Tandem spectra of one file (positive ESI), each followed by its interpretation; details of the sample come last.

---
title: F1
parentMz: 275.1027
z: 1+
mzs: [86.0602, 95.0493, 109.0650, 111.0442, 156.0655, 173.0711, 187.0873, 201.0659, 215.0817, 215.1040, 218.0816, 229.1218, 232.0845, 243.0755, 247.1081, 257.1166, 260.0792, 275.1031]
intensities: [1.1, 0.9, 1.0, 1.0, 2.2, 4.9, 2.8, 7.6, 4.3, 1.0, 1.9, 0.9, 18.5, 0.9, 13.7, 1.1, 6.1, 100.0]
ann: ["C4H8NO+", "C6H7O+", "C7H9O+", "C6H7O2+", "C7H10NO3+", "C10H9N2O+", "C11H11N2O+ (loss of C3H4O3)", "C11H9N2O2+ (loss of C3H6O2)", "C12H11N2O2+ (loss of C2H4O2)", null, "C12H12NO3+ (loss of C2H3NO)", null, "C12H12N2O3+•", null, "C13H15N2O3+ (loss of CO)", null, "C13H12N2O4+•", "C14H15N2O4+ precursor"]
-> Composition C14H15N2O4+; not identified further. (p = 0.96). RT = 1.0 min

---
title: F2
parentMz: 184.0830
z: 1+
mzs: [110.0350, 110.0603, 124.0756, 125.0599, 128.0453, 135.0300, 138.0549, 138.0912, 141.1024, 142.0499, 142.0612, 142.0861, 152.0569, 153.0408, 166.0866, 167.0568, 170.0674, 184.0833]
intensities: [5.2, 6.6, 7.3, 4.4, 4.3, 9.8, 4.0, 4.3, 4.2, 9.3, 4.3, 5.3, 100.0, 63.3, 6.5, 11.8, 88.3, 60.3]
ann: ["C4H4N3O+ (loss of C2H6N2O)", null, null, null, "C4H6N3O2+ (loss of C2H4N2)", "C5H3N4O+ (loss of CH7NO)", null, null, null, null, "C5H8N3O2+ (loss of CH2N2)", null, "C5H6N5O+ (loss of CH4O)", "C5H5N4O2+ (loss of CH5N)", null, "C6H7N4O2+ (loss of NH3)", "C5H8N5O2+ (loss of CH2)", "C6H10N5O2+ precursor"]
-> Likely formula C6H9N5O2 ([M+H]+, ion C6H10N5O2+). (p = 0.99). RT = 1.3 min

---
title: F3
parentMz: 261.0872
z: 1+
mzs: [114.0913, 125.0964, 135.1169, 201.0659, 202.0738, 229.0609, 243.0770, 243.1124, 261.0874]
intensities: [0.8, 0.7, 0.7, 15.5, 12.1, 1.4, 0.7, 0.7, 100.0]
ann: [null, null, null, "C11H9N2O2+ (loss of C2H4O2)", "C11H10N2O2+•", "C12H9N2O3+ (loss of CH4O)", "C13H11N2O3+ (loss of H2O)", null, "C13H13N2O4+ precursor"]
-> Ion formula probably C13H13N2O4+. (p = 0.61). RT = 3.8 min

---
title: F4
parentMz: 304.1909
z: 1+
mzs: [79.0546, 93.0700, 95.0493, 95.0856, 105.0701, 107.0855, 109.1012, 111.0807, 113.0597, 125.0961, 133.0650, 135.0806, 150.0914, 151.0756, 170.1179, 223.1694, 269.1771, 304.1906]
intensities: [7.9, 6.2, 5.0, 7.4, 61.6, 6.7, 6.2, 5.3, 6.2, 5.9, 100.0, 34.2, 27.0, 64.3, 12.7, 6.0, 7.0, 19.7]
ann: ["C6H7+", "C7H9+", "C6H7O+", "C7H11+", "C8H9+", "C8H11+", "C8H13+", "C7H11O+", "C6H9O2+", "C8H13O+", "C9H9O+", "C9H11O+", "C9H12NO+", "C9H11O2+", "C9H16NO2+", "C14H23O2+ (loss of C4H3NO)", null, "C18H26NO3+ precursor"]
-> Composition C18H26NO3+; not identified further. (p = 1.00). RT = 7.6 min

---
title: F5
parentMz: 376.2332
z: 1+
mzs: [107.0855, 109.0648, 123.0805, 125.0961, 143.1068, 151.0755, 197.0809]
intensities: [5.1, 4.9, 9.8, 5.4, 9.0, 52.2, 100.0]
ann: ["C8H11+", "C7H9O+", "C8H11O+", "C8H13O+", "C8H15O2+", "C9H11O2+", "C10H13O4+"]
-> Likely formula C18H30O7 ([M+NH4]+, ion C18H34NO7+). (p = 0.83). RT = 9.0 min

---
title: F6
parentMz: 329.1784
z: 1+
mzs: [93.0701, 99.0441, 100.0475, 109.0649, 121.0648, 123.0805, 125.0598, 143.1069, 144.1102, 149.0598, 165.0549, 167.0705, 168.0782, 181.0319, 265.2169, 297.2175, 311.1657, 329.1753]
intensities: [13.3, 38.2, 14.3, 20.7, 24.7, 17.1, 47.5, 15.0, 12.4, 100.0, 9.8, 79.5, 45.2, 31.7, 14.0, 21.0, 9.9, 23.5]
ann: ["C7H9+", "C5H7O2+", null, "C7H9O+", "C8H9O+", "C8H11O+", "C7H9O2+", "C8H15O2+", null, "C9H9O2+", "C9H9O3+", "C9H11O3+", "C9H12O3+•", "C9H9O2S+", "C17H29O2+ (loss of O2S)", null, null, "C17H29O4S+ precursor"]
-> Formula only (level 4): ion C17H29O4S+; adduct uncertain. RT = 9.2 min

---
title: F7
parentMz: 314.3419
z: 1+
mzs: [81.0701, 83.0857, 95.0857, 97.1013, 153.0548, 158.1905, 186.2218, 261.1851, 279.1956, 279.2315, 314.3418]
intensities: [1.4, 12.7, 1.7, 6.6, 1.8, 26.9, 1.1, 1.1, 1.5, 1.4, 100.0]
ann: ["C6H9+", "C6H11+", "C7H11+", "C7H13+", null, "C10H24N+", "C12H28N+", null, null, null, "C20H44NO+ precursor"]
-> Composition C20H44NO+; not identified further. (p = 0.95). RT = 9.3 min

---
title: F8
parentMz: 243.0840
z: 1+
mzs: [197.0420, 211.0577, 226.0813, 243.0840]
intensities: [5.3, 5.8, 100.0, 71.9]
ann: ["C13H9S+ (loss of C2H6O)", "C14H11S+ (loss of CH4O)", "C15H14S+•", "C15H15OS+ precursor"]
-> Likely formula C15H14OS ([M+H]+, ion C15H15OS+). (p = 0.90). RT = 9.3 min.
Candidates for C15H14OS [M+H]+, with the chance of each: 10% 9,9-dimethylthioxanthene 10-oxide, CC1(C)c2ccccc2S(=O)c2ccccc21; 7% 2,7-dimethyl-9H-thioxanthene 10-oxide, Cc1ccc2c(c1)Cc1cc(C)ccc1S2=O; 4% 2-ethyl-8-methyldibenzothiophene 5-oxide, CCc1ccc2c(c1)-c1cc(C)ccc1S2=O; 4% 1,2-dimethyl-9H-thioxanthene 10-oxide, Cc1ccc2c(c1C)Cc1ccccc1S2=O; 75% not listed

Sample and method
Source given for the study: environmental samples
Instrument: Q Exactive
Study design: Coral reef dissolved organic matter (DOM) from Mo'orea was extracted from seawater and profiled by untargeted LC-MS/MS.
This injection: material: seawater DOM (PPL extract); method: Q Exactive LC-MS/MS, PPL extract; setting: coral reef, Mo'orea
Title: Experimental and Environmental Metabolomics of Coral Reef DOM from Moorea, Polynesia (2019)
